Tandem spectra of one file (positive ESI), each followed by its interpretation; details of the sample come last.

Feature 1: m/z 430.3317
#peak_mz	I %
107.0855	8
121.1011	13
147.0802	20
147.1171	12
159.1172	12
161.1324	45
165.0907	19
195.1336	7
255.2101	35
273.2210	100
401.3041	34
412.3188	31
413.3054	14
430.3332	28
Ion formula C27H44NO3+; adduct and structure open. Likely class: Steroids and steroid derivatives. Retention time: 158 s.
Peaks:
  430.3332 precursor
  413.3054 C27H41O3+ (NH3 lost)
  401.3041 C26H41O3+ (CH3N lost)
  273.2210 C19H29O+
  255.2101 C19H27+
  165.0907 C10H13O2+
  161.1324 C12H17+
  159.1172 C12H15+
  147.1171 C11H15+
  147.0802 C10H11O+
  121.1011 C9H13+
  107.0855 C8H11+

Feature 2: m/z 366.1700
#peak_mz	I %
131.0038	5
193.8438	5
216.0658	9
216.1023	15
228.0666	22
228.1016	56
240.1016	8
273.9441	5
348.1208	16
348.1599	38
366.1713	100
Ion formula C22H24NO4+; adduct and structure open. Retention time: 152 s.
Peaks:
  366.1713 precursor
  348.1599 C22H22NO3+ (H2O lost)
  240.1016 C15H14NO2+
  228.1016 C14H14NO2+
  216.1023 C13H14NO2+
  216.0658 C12H10NO3+

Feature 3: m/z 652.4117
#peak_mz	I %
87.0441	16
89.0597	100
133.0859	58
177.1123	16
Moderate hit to HO-PEG14-OH, OCCOCCOCCOCCOCCOCCOCCOCCOCCOCCOCCOCCOCCOCCO; C28H58O15 as [M+NH4]+. The formula is firmer than the structure. Retention time: 105 s.
Peaks:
  177.1123 C8H17O4+
  133.0859 C6H13O3+
  89.0597 C4H9O2+
  87.0441 C4H7O2+

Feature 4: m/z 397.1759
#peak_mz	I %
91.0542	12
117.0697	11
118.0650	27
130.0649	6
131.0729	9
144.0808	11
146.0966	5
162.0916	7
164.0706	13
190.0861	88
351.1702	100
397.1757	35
[M+H]+, C22H24N2O5, C(Cc1ccccc1)C(NC1CCc2ccccc2N(CC(=O)O)C1=O)C(=O)O, Benazeprilat [level 2]. (Organic acids and derivatives > Carboxylic acids and derivatives). Retention time: 125 s.
Peaks:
  397.1757 precursor
  351.1702 C21H23N2O3+ (CH2O2 lost)
  190.0861 C11H12NO2+
  164.0706 C9H10NO2+
  162.0916 C10H12NO+
  146.0966 C10H12N+
  144.0808 C10H10N+
  130.0649 C9H8N+
  118.0650 C8H8N+
  117.0697 C9H9+
  91.0542 C7H7+ benzyl/tropylium

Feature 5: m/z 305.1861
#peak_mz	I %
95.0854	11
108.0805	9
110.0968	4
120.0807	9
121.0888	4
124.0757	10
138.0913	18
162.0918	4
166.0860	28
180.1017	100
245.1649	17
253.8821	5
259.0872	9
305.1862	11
Ion formula C17H25N2O3+; adduct and structure open. Retention time: 143 s.
Peaks:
  305.1862 precursor
  245.1649 C15H21N2O+ (C2H4O2 lost)
  180.1017 C10H14NO2+
  166.0860 C9H12NO2+
  162.0918 C10H12NO+
  138.0913 C8H12NO+
  124.0757 C7H10NO+
  120.0807 C8H10N+
  110.0968 C7H12N+
  108.0805 C7H10N+
  95.0854 C7H11+

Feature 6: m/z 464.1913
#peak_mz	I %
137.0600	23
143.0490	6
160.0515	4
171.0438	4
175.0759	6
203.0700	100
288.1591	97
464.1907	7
Ion C23H30NO9+, likely [M+H]+ of C23H29NO9; structure open. Likely class: Organooxygen compounds. Retention time: 174 s.
Ranked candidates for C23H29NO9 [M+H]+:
  COc1cc(C=CC=CC(=O)N2CCCCC2)ccc1OC1OC(C(=O)O)C(O)C(O)C1O (in silico), p=21%
  COc1ccc(C=CC=CC(=O)N2CCCCC2)cc1OC1OC(C(=O)O)C(O)C(O)C1O (in silico), p=3%
  none of these, p=76%
Peaks:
  464.1907 precursor
  288.1591 C17H22NO3+
  203.0700 C12H11O3+
  175.0759 C11H11O2+
  171.0438 C11H7O2+
  143.0490 C10H7O+
  137.0600 C8H9O2+

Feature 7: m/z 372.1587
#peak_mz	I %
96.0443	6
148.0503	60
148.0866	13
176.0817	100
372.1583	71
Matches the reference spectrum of Trazodone. Formula C19H22ClN5O, ion [M+H]+, structure O=c1n(CCCN2CCN(c3cccc(Cl)c3)CC2)nc2ccccn12. Compound class: Organoheterocyclic compounds > Diazinanes. Retention time: 151 s.
Peaks:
  372.1583 precursor
  176.0817 C9H10N3O+
  148.0866 C8H10N3+
  148.0503 C7H6N3O+
  96.0443 C5H6NO+

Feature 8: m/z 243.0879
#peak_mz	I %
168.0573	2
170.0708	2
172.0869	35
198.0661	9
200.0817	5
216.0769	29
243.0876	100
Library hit: lumichrome; C12H10N4O2; [M+H]+; Cc1cc2nc3nc(O)nc(O)c3nc2cc1C. Isomers are not excluded. Belongs to Organoheterocyclic compounds / Pteridines and derivatives. Retention time: 136 s.
Peaks:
  243.0876 precursor
  216.0769 C11H10N3O2+ (HCN lost)
  200.0817 C11H10N3O+ (HNCO lost)
  198.0661 C11H8N3O+ (CH3NO lost)
  172.0869 C10H10N3+ (C2HNO2 lost)
  170.0708 C10H8N3+ (C2H3NO2 lost)

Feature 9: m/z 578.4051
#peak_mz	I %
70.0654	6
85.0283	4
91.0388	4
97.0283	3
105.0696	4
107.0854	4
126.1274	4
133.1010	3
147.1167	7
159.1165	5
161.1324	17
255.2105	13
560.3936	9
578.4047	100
Ion formula C33H56NO7+; adduct and structure open. Likely class: Steroids and steroid derivatives. Retention time: 170 s.
Peaks:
  578.4047 precursor
  560.3936 C33H54NO6+ (H2O lost)
  255.2105 C19H27+
  161.1324 C12H17+
  159.1165 C12H15+
  147.1167 C11H15+
  133.1010 C10H13+
  126.1274 C8H16N+
  107.0854 C8H11+
  105.0696 C8H9+
  97.0283 C5H5O2+
  91.0388 C3H7O3+
  85.0283 C4H5O2+
  70.0654 C4H8N+

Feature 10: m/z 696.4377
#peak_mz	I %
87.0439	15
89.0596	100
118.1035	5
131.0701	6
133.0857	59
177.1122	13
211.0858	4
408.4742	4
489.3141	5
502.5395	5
HO-PEG15-OH, OCCOCCOCCOCCOCCOCCOCCOCCOCCOCCOCCOCCOCCOCCOCCO or a close isomer (C30H62O16, [M+NH4]+). Likely class: Organooxygen compounds. Retention time: 114 s.
Ranked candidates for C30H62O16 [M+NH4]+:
  HO-PEG15-OH, OCCOCCOCCOCCOCCOCCOCCOCCOCCOCCOCCOCCOCCOCCOCCO, p=44%
  none of these, p=56%
Peaks:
  177.1122 C8H17O4+
  133.0857 C6H13O3+
  131.0701 C6H11O3+
  89.0596 C4H9O2+
  87.0439 C4H7O2+

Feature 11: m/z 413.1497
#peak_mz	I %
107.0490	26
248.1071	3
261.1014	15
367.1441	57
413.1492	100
Ion C25H21N2O4+, likely [M+H]+ of C25H20N2O4; structure open. Retention time: 180 s.
Peaks:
  413.1492 precursor
  367.1441 C24H19N2O2+ (CH2O2 lost)
  261.1014 C17H13N2O+
  248.1071 C17H14NO+
  107.0490 C7H7O+

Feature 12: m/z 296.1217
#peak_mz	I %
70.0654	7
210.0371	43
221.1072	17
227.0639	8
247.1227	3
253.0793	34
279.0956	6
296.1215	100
[M+H]+ of C17H17N3S; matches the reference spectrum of c1cccc2c1Sc1ccccc1N=C2N1CCNCC1. Belongs to Benzothiazepines. Retention time: 139 s.
Peaks:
  296.1215 precursor
  279.0956 C17H15N2S+ (NH3 lost)
  253.0793 C15H13N2S+ (C2H5N lost)
  247.1227 C17H15N2+ (H3NS lost)
  227.0639 C13H11N2S+ (C4H7N lost)
  221.1072 C15H13N2+ (C2H5NS lost)
  210.0371 C13H8NS+ (C4H10N2 lost)
  70.0654 C4H8N+

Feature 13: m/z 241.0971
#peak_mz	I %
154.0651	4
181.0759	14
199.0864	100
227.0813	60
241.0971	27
Ion C14H13N2O2+, likely [M+H]+ of C14H12N2O2; structure open. Retention time: 139 s.
Peaks:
  241.0971 precursor
  227.0813 C13H11N2O2+ (CH2 lost)
  199.0864 C12H11N2O+ (C2H2O lost)
  181.0759 C12H9N2+ (C2H4O2 lost)
  154.0651 C11H8N+ (C3H5NO2 lost)

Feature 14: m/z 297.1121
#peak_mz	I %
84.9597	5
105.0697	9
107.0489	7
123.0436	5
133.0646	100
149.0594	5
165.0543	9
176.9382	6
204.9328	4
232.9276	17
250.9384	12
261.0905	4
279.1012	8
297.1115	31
Ion formula C18H17O4+; adduct and structure open. Retention time: 174 s.
Peaks:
  297.1115 precursor
  279.1012 C18H15O3+ (H2O lost)
  261.0905 C18H13O2+ (2 H2O lost)
  165.0543 C9H9O3+
  149.0594 C9H9O2+
  133.0646 C9H9O+
  123.0436 C7H7O2+
  107.0489 C7H7O+
  105.0697 C8H9+

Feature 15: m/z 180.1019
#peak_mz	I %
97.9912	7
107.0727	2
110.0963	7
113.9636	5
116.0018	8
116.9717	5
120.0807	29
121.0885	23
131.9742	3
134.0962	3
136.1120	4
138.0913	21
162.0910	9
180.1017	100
Ion formula C10H14NO2+; adduct and structure open. Retention time: 166 s.
Peaks:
  180.1017 precursor
  162.0910 C10H12NO+ (H2O lost)
  138.0913 C8H12NO+ (C2H2O lost)
  136.1120 C9H14N+ (CO2 lost)
  134.0962 C9H12N+ (CH2O2 lost)
  121.0885 C8H11N+•
  120.0807 C8H10N+ (C2H4O2 lost)
  110.0963 C7H12N+ (C3H2O2 lost)

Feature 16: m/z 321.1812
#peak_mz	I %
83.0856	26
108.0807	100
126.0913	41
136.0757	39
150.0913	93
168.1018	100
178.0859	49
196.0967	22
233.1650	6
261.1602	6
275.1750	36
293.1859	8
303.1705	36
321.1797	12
Ion C17H25N2O4+, likely [M+H]+ of C17H24N2O4; structure open. Retention time: 169 s.
Peaks:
  321.1797 precursor
  303.1705 C17H23N2O3+ (H2O lost)
  293.1859 C16H25N2O3+ (CO lost)
  275.1750 C16H23N2O2+ (CH2O2 lost)
  261.1602 C15H21N2O2+ (C2H4O2 lost)
  233.1650 C14H21N2O+ (C3H4O3 lost)
  196.0967 C10H14NO3+
  178.0859 C10H12NO2+
  168.1018 C9H14NO2+
  150.0913 C9H12NO+
  136.0757 C8H10NO+
  126.0913 C7H12NO+
  108.0807 C7H10N+
  83.0856 C6H11+

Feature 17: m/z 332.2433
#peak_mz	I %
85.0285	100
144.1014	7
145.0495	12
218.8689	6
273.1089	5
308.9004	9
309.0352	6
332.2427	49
[M+H]+ of CAR 10:0;O, C17H33NO5 (rule-based lipid annotation). Only the carbons, unsaturation and extra oxygens of the chain are known. Retention time: 181 s.
Peaks:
  332.2427 precursor
  145.0495 C6H9O4+
  144.1014 C7H14NO2+
  85.0285 C4H5O2+

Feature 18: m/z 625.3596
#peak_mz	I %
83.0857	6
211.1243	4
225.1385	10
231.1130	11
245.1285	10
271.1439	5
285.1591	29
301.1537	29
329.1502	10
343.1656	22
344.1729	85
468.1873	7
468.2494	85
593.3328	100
Ion C34H49N4O7+, likely [M+H]+ of C34H48N4O7; structure open. Likely class: Tetrapyrroles and derivatives. Retention time: 181 s.
Peaks:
  593.3328 C33H45N4O6+ (CH4O lost)
  468.2494 C26H34N3O5+
  344.1729 C19H24N2O4+•
  343.1656 C19H23N2O4+
  329.1502 C18H21N2O4+
  301.1537 C17H21N2O3+
  285.1591 C17H21N2O2+
  271.1439 C16H19N2O2+
  245.1285 C14H17N2O2+
  231.1130 C13H15N2O2+
  225.1385 C15H17N2+
  83.0857 C6H11+

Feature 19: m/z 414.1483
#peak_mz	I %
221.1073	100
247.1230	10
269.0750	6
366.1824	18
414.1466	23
Ion C21H24N3O4S+, likely [M+H]+ of C21H23N3O4S; structure open. Likely class: Benzothiazepines. Retention time: 123 s.
Ranked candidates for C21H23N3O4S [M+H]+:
  O=C(O)COCCN1CCN(C2=Nc3ccccc3S(=O)c3ccccc32)CC1 (in silico), p=20%
  none of these, p=80%
Peaks:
  414.1466 precursor
  269.0750 C15H13N2OS+
  247.1230 C17H15N2+
  221.1073 C15H13N2+

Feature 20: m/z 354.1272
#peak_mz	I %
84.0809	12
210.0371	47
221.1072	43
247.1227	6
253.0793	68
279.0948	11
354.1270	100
Ion C19H20N3O2S+, likely [M+H]+ of C19H19N3O2S; structure open. Likely class: Benzothiazepines. Retention time: 144 s.
Ranked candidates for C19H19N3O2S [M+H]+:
  O=C(O)CN1CCN(C2=Nc3ccccc3Sc3ccccc32)CC1 (in silico), p=20%
  none of these, p=80%
Peaks:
  354.1270 precursor
  279.0948 C17H15N2S+ (C2H5NO2 lost)
  253.0793 C15H13N2S+
  247.1227 C17H15N2+
  221.1072 C15H13N2+
  210.0371 C13H8NS+
  84.0809 C5H10N+

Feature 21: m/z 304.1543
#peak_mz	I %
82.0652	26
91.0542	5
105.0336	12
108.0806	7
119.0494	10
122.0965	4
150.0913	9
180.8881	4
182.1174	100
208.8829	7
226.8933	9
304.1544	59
Level 2: Cocaine | C17H21NO4 | [M+H]+ | C12CCC(C(C(=O)OC)C(OC(=O)c3ccccc3)C1)N2C. Class: Benzene and substituted derivatives. Retention time: 121 s.
Peaks:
  304.1544 precursor
  182.1174 C10H16NO2+
  150.0913 C9H12NO+
  122.0965 C8H12N+
  119.0494 C8H7O+
  108.0806 C7H10N+
  105.0336 C7H5O+ benzoyl
  91.0542 C7H7+
  82.0652 C5H8N+

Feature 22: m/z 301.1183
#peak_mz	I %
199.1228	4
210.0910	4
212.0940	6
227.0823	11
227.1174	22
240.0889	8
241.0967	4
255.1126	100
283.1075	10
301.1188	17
Ion C16H17N2O4+, likely [M+H]+ of C16H16N2O4; structure open. Retention time: 157 s.
Peaks:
  301.1188 precursor
  283.1075 C16H15N2O3+ (H2O lost)
  255.1126 C15H15N2O2+ (CH2O2 lost)
  241.0967 C14H13N2O2+ (C2H4O2 lost)
  227.1174 C14H15N2O+ (C2H2O3 lost)
  227.0823 C13H11N2O2+ (C3H6O2 lost)
  210.0910 C14H12NO+ (C2H5NO3 lost)
  199.1228 C13H15N2+

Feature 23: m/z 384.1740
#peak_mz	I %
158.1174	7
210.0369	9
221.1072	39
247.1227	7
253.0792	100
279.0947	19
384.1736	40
[M+H]+, C21H25N3O2S, OCCOCCN1CCN(C2=Nc3ccccc3Sc3ccccc32)CC1, Quetiapine [level 2]. Class: Benzothiazepines. Retention time: 158 s.
Peaks:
  384.1736 precursor
  279.0947 C17H15N2S+
  253.0792 C15H13N2S+
  247.1227 C17H15N2+
  221.1072 C15H13N2+
  210.0369 C13H8NS+
  158.1174 C8H16NO2+

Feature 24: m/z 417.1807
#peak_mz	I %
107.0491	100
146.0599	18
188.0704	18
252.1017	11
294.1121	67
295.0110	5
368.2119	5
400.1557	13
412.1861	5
Best ion formula, uncertain: C25H25N2O4+. Retention time: 175 s.
Peaks:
  294.1121 C18H16NO3+
  252.1017 C16H14NO2+
  188.0704 C11H10NO2+
  146.0599 C9H8NO+
  107.0491 C7H7O+

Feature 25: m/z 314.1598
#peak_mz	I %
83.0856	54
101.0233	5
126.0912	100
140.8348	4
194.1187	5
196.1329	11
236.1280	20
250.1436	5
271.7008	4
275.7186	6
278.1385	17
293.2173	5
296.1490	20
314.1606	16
Ion formula C15H24NO6+; adduct and structure open. Likely class: Carboxylic acids and derivatives. Retention time: 144 s.
Peaks:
  314.1606 precursor
  296.1490 C15H22NO5+ (H2O lost)
  278.1385 C15H20NO4+ (2 H2O lost)
  250.1436 C14H20NO3+ (CH2O2 + H2O lost)
  236.1280 C13H18NO3+ (C2H6O3 lost)
  196.1329 C11H18NO2+
  126.0912 C7H12NO+
  101.0233 C4H5O3+
  83.0856 C6H11+

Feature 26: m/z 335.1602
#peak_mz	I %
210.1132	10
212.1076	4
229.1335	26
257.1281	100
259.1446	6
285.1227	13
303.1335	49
Ion C17H23N2O5+, likely [M+H]+ of C17H22N2O5; structure open. Retention time: 163 s.
Peaks:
  303.1335 C16H19N2O4+ (CH4O lost)
  285.1227 C16H17N2O3+ (CH6O2 lost)
  259.1446 C15H19N2O2+ (C2H4O3 lost)
  257.1281 C15H17N2O2+ (C2H6O3 lost)
  229.1335 C14H17N2O+
  212.1076 C14H14NO+
  210.1132 C11H16NO3+

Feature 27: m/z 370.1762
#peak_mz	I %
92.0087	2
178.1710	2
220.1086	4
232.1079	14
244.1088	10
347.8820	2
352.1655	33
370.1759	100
Ion C20H24N3O4+, likely [M+H]+ of C20H23N3O4; structure open. Retention time: 141 s.
Peaks:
  370.1759 precursor
  352.1655 C20H22N3O3+ (H2O lost)
  244.1088 C13H14N3O2+
  232.1079 C12H14N3O2+
  220.1086 C11H14N3O2+

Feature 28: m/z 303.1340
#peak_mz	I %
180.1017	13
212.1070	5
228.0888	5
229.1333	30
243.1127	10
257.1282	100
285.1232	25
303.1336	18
Ion formula C16H19N2O4+; adduct and structure open. Retention time: 163 s.
Peaks:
  303.1336 precursor
  285.1232 C16H17N2O3+ (H2O lost)
  257.1282 C15H17N2O2+ (CH2O2 lost)
  243.1127 C14H15N2O2+ (C2H4O2 lost)
  229.1333 C14H17N2O+ (C2H2O3 lost)
  212.1070 C14H14NO+ (C2H5NO3 lost)
  180.1017 C10H14NO2+

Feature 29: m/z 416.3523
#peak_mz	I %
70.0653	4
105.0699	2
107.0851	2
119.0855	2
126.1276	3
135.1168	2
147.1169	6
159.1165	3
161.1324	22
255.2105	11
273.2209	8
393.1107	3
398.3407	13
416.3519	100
Putatively Tomatidine (C27H45NO2, [M+H]+): CC1CCC2(NC1)OC1CC3C4CCC5CC(O)CCC5(C)C4CCC3(C)C1C2C. Class: Lipids and lipid-like molecules > Steroids and steroid derivatives. Retention time: 171 s.
Peaks:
  416.3519 precursor
  398.3407 C27H44NO+ (H2O lost)
  273.2209 C19H29O+
  255.2105 C19H27+
  161.1324 C12H17+
  159.1165 C12H15+
  147.1169 C11H15+
  135.1168 C10H15+
  126.1276 C8H16N+
  107.0851 C8H11+
  70.0653 C4H8N+

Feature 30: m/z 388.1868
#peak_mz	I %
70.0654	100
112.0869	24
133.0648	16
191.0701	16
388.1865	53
Best ion formula, uncertain: C20H26N3O5+. This ion alone may not settle the call. Retention time: 128 s.
Peaks:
  388.1865 precursor
  191.0701 C11H11O3+
  133.0648 C9H9O+
  112.0869 C5H10N3+
  70.0654 C4H8N+

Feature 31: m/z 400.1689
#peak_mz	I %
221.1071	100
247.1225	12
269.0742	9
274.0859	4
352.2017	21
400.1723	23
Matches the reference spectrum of Quetiapine Sulfoxide. Formula C21H25N3O3S, ion [M+H]+, structure c1cccc2c1C(N1CCN(CCOCCO)CC1)=Nc1ccccc1[S+]2[O-]. Compound class: Organoheterocyclic compounds > Benzothiazepines. Retention time: 113 s.
Peaks:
  400.1723 precursor
  352.2017 C21H26N3O2+ (OS lost)
  269.0742 C15H13N2OS+
  247.1225 C17H15N2+
  221.1071 C15H13N2+

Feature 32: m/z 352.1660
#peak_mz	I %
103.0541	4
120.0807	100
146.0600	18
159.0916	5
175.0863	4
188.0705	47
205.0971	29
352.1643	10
[M+H]+, C20H21N3O3, NC(Cc1ccccc1)C(=O)NC(Cc1c[nH]c2ccccc12)C(=O)O, H-phe-trp-oh [level 2] Regioisomers cannot be ruled out by MS2. Class: Carboxylic acids and derivatives. Retention time: 109 s.
Peaks:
  352.1643 precursor
  205.0971 C11H13N2O2+
  188.0705 C11H10NO2+
  175.0863 C10H11N2O+
  159.0916 C10H11N2+ tryptophan immonium
  146.0600 C9H8NO+
  120.0807 C8H10N+ phenylalanine immonium
  103.0541 C8H7+

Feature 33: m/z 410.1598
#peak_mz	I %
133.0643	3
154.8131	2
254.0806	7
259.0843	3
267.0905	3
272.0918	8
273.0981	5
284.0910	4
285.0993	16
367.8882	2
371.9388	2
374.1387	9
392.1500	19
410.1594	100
Ion C23H24NO6+, likely [M+H]+ of C23H23NO6; structure open. Retention time: 122 s.
Peaks:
  410.1594 precursor
  392.1500 C23H22NO5+ (H2O lost)
  374.1387 C23H20NO4+ (2 H2O lost)
  285.0993 C16H15NO4+•
  284.0910 C16H14NO4+
  272.0918 C15H14NO4+
  259.0843 C14H13NO4+•
  254.0806 C15H12NO3+
  133.0643 C9H9O+

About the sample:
Listed for the study as a whole: Homo sapiens, Solanum lycopersicum
MS platform: Q Exactive
Study design: Benchmark dataset of mixtures of four extracts (human serum reference material, two human fecal samples, tomato seedling) combined at defined ratios. Runs were acquired on a Q Exactive under three chromatographic conditions to test ordination methods on gradients of sample proportions.
Material: mixture of extracts
Extract: 70/30 methanol/water, SPE
Method: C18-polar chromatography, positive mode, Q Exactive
Group: mixture percent fecal 1_fecal 2_tomato_serum: 0_50_0_50
Data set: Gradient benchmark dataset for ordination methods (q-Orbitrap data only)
